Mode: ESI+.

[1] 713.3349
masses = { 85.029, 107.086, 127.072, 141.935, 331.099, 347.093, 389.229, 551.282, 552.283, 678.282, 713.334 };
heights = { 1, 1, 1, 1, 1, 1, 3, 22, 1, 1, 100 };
ann = ["C4H5O2+", "C8H11+", "", "", "", "C21H15O5+", "C21H34NaO5+", "C27H44NaO10+ (loss of C6H10O5)", "", "", "precursor"]
Result: Ion C33H54NaO15+, likely [M+Na]+ of C33H54O15; structure open. CE 27.5.

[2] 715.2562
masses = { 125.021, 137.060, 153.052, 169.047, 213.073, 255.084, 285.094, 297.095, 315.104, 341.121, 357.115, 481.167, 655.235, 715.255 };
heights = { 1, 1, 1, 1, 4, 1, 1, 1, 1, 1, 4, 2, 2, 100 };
ann = ["C4H6NaO3+", "C8H9O2+", "C6H10NaO3+", "C6H10NaO4+", "C8H14NaO5+", "C10H16NaO6+", "C11H18NaO7+", "C12H18NaO7+", "C12H20NaO8+", "C14H22NaO8+", "C14H22NaO9+", "C21H30NaO11+", "C32H40NaO13+ (loss of C2H4O2)", "precursor"]
Result: Ion C34H44NaO15+, likely [M+Na]+ of C34H44O15; structure open. CE 27.5.

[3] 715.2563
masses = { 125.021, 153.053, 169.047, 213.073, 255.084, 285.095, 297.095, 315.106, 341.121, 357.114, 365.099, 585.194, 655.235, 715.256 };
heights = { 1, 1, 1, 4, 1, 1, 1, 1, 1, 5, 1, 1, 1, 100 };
ann = ["C4H6NaO3+", "C6H10NaO3+", "C6H10NaO4+", "C8H14NaO5+", "C10H16NaO6+", "C11H18NaO7+", "C12H18NaO7+", "", "C14H22NaO8+", "C23H17O4+", "C19H18NaO6+", "C28H34NaO12+ (loss of C6H10O3)", "C32H40NaO13+ (loss of C2H4O2)", "precursor"]
Result: Ion C34H44NaO15+, likely [M+Na]+ of C34H44O15; structure open. CE 27.5.

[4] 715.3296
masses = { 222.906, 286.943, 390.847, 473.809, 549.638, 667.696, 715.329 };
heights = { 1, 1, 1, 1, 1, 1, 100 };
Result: No annotation. CE 27.5.

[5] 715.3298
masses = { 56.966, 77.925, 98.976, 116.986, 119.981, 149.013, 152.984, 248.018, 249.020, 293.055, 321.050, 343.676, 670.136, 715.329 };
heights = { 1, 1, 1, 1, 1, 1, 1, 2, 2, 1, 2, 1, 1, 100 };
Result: Unknown. CE 27.5.

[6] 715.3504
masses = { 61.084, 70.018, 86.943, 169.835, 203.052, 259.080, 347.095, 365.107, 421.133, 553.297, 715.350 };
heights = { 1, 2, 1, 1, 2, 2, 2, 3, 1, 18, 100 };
ann = ["", "", "", "", "", "C11H15O7+", "C12H20NaO10+", "", "", "C27H46NaO10+ (loss of C6H10O5)", "precursor"]
Result: Ion C33H56NaO15+, likely [M+Na]+ of C33H56O15; structure open. CE 27.5.

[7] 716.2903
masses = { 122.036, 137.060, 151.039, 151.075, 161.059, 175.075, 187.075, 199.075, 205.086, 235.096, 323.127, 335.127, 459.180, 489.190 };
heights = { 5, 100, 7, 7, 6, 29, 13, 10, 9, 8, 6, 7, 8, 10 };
ann = ["", "C8H9O2+", "C8H7O3+", "C9H11O2+", "C10H9O2+", "C11H11O2+", "C12H11O2+", "C13H11O2+", "C12H13O3+", "C13H15O4+", "C20H19O4+", "C21H19O4+", "C28H27O6+", "C29H29O7+"]
Result: Ion C36H46NO14+, likely [M+NH4]+ of C36H42O14; structure open. CE 27.5.

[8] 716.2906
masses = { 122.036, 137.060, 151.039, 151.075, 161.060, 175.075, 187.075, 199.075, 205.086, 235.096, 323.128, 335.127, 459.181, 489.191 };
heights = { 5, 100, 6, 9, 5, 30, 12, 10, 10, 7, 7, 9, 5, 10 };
ann = ["", "C8H9O2+", "C8H7O3+", "C9H11O2+", "C10H9O2+", "C11H11O2+", "C12H11O2+", "C13H11O2+", "C12H13O3+", "C13H15O4+", "C20H19O4+", "C21H19O4+", "C28H27O6+", "C29H29O7+"]
Result: Ion C36H46NO14+, likely [M+NH4]+ of C36H42O14; structure open. CE 27.5.

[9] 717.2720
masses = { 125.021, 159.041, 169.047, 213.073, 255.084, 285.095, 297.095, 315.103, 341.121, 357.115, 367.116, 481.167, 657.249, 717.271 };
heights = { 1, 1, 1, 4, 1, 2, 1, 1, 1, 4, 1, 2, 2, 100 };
ann = ["C4H6NaO3+", "", "C6H10NaO4+", "C8H14NaO5+", "C10H16NaO6+", "C11H18NaO7+", "C12H18NaO7+", "C21H15O3+", "C14H22NaO8+", "C14H22NaO9+", "C19H20NaO6+", "C21H30NaO11+", "C32H42NaO13+ (loss of C2H4O2)", "precursor"]
Result: Ion C34H46NaO15+, likely [M+Na]+ of C34H46O15; structure open. CE 27.5.

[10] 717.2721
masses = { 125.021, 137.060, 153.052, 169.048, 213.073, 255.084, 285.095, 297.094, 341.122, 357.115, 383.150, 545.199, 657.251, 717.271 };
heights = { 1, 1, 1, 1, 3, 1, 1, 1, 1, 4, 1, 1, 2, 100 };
ann = ["C4H6NaO3+", "C8H9O2+", "C6H10NaO3+", "C6H10NaO4+", "C8H14NaO5+", "C10H16NaO6+", "C11H18NaO7+", "C12H18NaO7+", "", "C14H22NaO9+", "C22H23O6+", "C26H34NaO11+ (loss of C8H12O4)", "C32H42NaO13+ (loss of C2H4O2)", "precursor"]
Result: Ion C34H46NaO15+, likely [M+Na]+ of C34H46O15; structure open. CE 27.5.

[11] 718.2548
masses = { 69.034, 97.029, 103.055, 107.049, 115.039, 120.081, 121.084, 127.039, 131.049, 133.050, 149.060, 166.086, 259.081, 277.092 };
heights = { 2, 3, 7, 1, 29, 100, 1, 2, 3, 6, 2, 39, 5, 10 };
ann = ["", "", "C8H7+", "", "C5H7O3+", "", "", "", "", "C5H9O4+", "", "C9H12NO2+", "C11H15O7+", "C11H17O8+"]
Result: Precursor ion composition C31H44NO18+; no structure assigned. CE 27.5.

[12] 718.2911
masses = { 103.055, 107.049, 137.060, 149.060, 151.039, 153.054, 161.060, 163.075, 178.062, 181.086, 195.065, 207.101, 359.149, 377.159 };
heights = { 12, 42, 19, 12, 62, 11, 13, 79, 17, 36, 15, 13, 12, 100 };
ann = ["C8H7+", "C7H7O+", "C8H9O2+", "C9H9O2+", "C8H7O3+", "C8H9O3+", "C10H9O2+", "C10H11O2+", "C10H10O3+•", "C10H13O3+", "C10H11O4+", "C12H15O3+", "C20H23O6+", "C20H25O7+"]
Result: Ion C32H48NO17+, likely [M+NH4]+ of C32H44O17; structure open. CE 27.5.

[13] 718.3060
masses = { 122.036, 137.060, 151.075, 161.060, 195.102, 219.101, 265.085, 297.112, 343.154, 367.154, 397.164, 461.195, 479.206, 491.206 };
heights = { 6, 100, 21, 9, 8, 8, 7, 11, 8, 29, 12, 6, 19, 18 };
ann = ["", "C8H9O2+", "C9H11O2+", "C10H9O2+", "C11H15O3+", "C13H15O3+", "C17H13O3+", "C18H17O4+", "C20H23O5+", "C22H23O5+", "C23H25O6+", "C28H29O6+", "C28H31O7+", "C29H31O7+"]
Result: Ion C36H48NO14+, likely [M+NH4]+ of C36H44O14; structure open. CE 27.5.

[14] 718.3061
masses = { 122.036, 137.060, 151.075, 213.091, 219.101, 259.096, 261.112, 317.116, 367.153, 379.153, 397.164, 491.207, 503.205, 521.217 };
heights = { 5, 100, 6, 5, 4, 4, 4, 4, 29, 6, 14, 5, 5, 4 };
ann = ["", "C8H9O2+", "C9H11O2+", "C14H13O2+", "C13H15O3+", "C15H15O4+", "C15H17O4+", "", "C22H23O5+", "C23H23O5+", "C23H25O6+", "C29H31O7+", "", "C30H33O8+ (loss of C6H15NO6)"]
Result: Ion C36H48NO14+, likely [M+NH4]+ of C36H44O14; structure open. CE 27.5.

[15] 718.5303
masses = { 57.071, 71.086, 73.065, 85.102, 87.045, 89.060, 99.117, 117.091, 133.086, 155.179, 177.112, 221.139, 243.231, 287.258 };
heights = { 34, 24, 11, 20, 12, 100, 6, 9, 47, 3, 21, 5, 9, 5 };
ann = ["C4H9+", "C5H11+", "C4H9O+", "C6H13+", "C4H7O2+", "C4H9O2+", "C7H15+", "C6H13O2+", "C6H13O3+", "", "C8H17O4+", "C10H21O5+", "C15H31O2+", "C17H35O3+"]
Result: Ion C35H76NO13+, likely [M+NH4]+ of C35H72O13; structure open. Likely class: Organooxygen compounds. CE 27.5.
Candidates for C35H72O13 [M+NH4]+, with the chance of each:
- 0.48 CCCCCCCCCCCOCCOCCOCCOCCOCCOCCOCCOCCOCCOCCOCCOCCO
- 0.52 something else

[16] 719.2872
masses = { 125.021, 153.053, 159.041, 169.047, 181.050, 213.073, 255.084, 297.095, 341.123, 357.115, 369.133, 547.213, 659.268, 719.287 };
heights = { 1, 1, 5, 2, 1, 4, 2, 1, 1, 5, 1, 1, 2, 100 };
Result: No annotation. CE 27.5.

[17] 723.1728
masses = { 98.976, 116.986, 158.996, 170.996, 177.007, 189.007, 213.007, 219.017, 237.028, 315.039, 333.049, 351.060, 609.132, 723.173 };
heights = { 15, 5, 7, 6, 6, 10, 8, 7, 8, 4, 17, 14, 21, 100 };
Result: Not annotated. CE 27.5.

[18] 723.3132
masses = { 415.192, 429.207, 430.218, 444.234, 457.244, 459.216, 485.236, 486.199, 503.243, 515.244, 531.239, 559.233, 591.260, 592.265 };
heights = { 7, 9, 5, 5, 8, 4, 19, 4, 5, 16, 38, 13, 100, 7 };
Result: Unknown. CE 27.5.

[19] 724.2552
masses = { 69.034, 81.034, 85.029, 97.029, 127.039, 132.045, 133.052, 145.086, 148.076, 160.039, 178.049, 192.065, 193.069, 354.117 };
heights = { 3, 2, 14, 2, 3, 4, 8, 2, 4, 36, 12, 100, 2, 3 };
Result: No confident match or formula. CE 27.5.

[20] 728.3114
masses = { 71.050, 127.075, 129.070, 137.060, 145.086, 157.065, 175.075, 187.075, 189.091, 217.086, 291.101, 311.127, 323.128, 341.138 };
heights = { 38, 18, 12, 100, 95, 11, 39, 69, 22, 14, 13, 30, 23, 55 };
ann = ["C4H7O+", "C7H11O2+", "C10H9+", "C8H9O2+", "C7H13O3+", "C11H9O+", "C11H11O2+", "C12H11O2+", "C12H13O2+", "C13H13O3+", "C19H15O3+", "C19H19O4+", "C20H19O4+", "C20H21O5+"]
Result: Ion C34H50NO16+, likely [M+NH4]+ of C34H46O16; structure open. Likely class: Lignan glycosides. CE 27.5.

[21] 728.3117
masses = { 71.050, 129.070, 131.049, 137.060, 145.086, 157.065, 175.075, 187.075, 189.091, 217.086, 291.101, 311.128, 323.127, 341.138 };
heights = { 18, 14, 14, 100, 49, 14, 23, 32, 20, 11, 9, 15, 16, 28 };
ann = ["C4H7O+", "C10H9+", "C9H7O+", "C8H9O2+", "C7H13O3+", "C11H9O+", "C11H11O2+", "C12H11O2+", "C12H13O2+", "C13H13O3+", "C19H15O3+", "C19H19O4+", "C20H19O4+", "C20H21O5+"]
Result: Ion C34H50NO16+, likely [M+NH4]+ of C34H46O16; structure open. Likely class: Lignan glycosides. CE 27.5.

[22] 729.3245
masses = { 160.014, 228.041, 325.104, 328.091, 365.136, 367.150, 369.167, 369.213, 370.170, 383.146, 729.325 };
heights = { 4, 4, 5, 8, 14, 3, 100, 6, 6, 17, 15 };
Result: Not annotated. CE 27.5.

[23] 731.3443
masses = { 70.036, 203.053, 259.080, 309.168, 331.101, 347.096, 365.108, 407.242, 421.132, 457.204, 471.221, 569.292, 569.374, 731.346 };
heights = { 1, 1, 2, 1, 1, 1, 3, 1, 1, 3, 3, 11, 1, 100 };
ann = ["", "C6H12NaO6+", "C9H16NaO7+", "C15H26NaO5+", "", "", "C14H21O11+", "", "C15H26NaO12+", "C20H34NaO10+", "", "C27H46NaO11+ (loss of C6H10O5)", "", "precursor"]
Result: Ion C33H56NaO16+, likely [M+Na]+ of C33H56O16; structure open. CE 27.5.

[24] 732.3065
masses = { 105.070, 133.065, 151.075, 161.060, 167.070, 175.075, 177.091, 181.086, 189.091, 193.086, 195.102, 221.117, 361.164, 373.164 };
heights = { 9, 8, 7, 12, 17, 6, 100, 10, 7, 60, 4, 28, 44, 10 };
ann = ["C8H9+", "C9H9O+", "C9H11O2+", "C10H9O2+", "C9H11O3+", "C11H11O2+", "C11H13O2+", "C10H13O3+", "C12H13O2+", "C11H13O3+", "", "C13H17O3+", "C20H25O6+", "C21H25O6+"]
Result: Ion C33H50NO17+, likely [M+NH4]+ of C33H46O17; structure open. Likely class: 2-arylbenzofuran flavonoids. CE 27.5.

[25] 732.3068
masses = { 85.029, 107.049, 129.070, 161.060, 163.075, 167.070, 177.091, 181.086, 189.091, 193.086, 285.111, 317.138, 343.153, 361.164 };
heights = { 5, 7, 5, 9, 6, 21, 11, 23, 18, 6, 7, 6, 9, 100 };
ann = ["C4H5O2+", "C7H7O+", "C10H9+", "C10H9O2+", "C10H11O2+", "C9H11O3+", "C11H13O2+", "C10H13O3+", "C12H13O2+", "C11H13O3+", "C17H17O4+", "C18H21O5+", "C20H23O5+", "C20H25O6+"]
Result: Ion C33H50NO17+, likely [M+NH4]+ of C33H46O17; structure open. Likely class: 2-arylbenzofuran flavonoids. CE 27.5.

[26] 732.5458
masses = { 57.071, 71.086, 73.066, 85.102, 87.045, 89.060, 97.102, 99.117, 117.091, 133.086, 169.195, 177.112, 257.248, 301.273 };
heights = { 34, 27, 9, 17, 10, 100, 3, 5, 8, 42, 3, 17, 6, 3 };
ann = ["C4H9+", "C5H11+", "C4H9O+", "C6H13+", "C4H7O2+", "C4H9O2+", "", "C7H15+", "C6H13O2+", "C6H13O3+", "", "C8H17O4+", "C16H33O2+", ""]
Result: Ion C36H78NO13+, likely [M+NH4]+ of C36H74O13; structure open. Likely class: Organooxygen compounds. CE 27.5.
Candidates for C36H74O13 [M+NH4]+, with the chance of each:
- 0.46 CCCCCCCCCCCCOCCOCCOCCOCCOCCOCCOCCOCCOCCOCCOCCOCCO
- 0.54 something else

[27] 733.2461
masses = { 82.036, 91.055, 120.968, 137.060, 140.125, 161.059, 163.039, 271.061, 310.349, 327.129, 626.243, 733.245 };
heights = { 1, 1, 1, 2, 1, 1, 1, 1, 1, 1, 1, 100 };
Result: Unknown. CE 27.5.

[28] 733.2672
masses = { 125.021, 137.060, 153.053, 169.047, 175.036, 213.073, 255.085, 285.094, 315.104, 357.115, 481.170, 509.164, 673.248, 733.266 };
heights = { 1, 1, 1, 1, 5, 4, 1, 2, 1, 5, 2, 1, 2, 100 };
ann = ["C4H6NaO3+", "C8H9O2+", "C6H10NaO3+", "C6H10NaO4+", "C8H8NaO3+", "C8H14NaO5+", "C10H16NaO6+", "C11H18NaO7+", "C12H20NaO8+", "C14H22NaO9+", "", "", "C32H42NaO14+ (loss of C2H4O2)", "precursor"]
Result: Ion C34H46NaO16+, likely [M+Na]+ of C34H46O16; structure open. Likely class: Lignan glycosides. CE 27.5.

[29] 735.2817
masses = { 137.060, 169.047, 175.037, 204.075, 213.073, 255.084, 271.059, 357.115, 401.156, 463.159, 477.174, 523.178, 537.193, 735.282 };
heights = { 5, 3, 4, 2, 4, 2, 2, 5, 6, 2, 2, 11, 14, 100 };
ann = ["C8H9O2+", "C6H10NaO4+", "C8H8NaO3+", "C10H13NaO3+•", "C8H14NaO5+", "C10H16NaO6+", "C15H11O5+", "C14H22NaO9+", "C20H26NaO7+", "", "", "C23H32NaO12+", "C24H34NaO12+ (loss of C10H14O4)", "precursor"]
Result: Ion C34H48NaO16+, likely [M+Na]+ of C34H48O16; structure open. Likely class: Lignan glycosides. CE 27.5.

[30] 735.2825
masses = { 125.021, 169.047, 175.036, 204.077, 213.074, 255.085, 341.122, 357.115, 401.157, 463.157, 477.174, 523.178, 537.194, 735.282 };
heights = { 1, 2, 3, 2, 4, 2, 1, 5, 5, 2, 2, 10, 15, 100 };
ann = ["C4H6NaO3+", "C6H10NaO4+", "C8H8NaO3+", "C10H13NaO3+•", "C8H14NaO5+", "C10H16NaO6+", "", "C14H22NaO9+", "C20H26NaO7+", "C21H28NaO10+", "", "C23H32NaO12+", "C24H34NaO12+ (loss of C10H14O4)", "precursor"]
Result: Ion C34H48NaO16+, likely [M+Na]+ of C34H48O16; structure open. Likely class: Lignan glycosides. CE 27.5.

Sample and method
Source given for the study: Clematis chinensis
Acquired on: Q Exactive
Study: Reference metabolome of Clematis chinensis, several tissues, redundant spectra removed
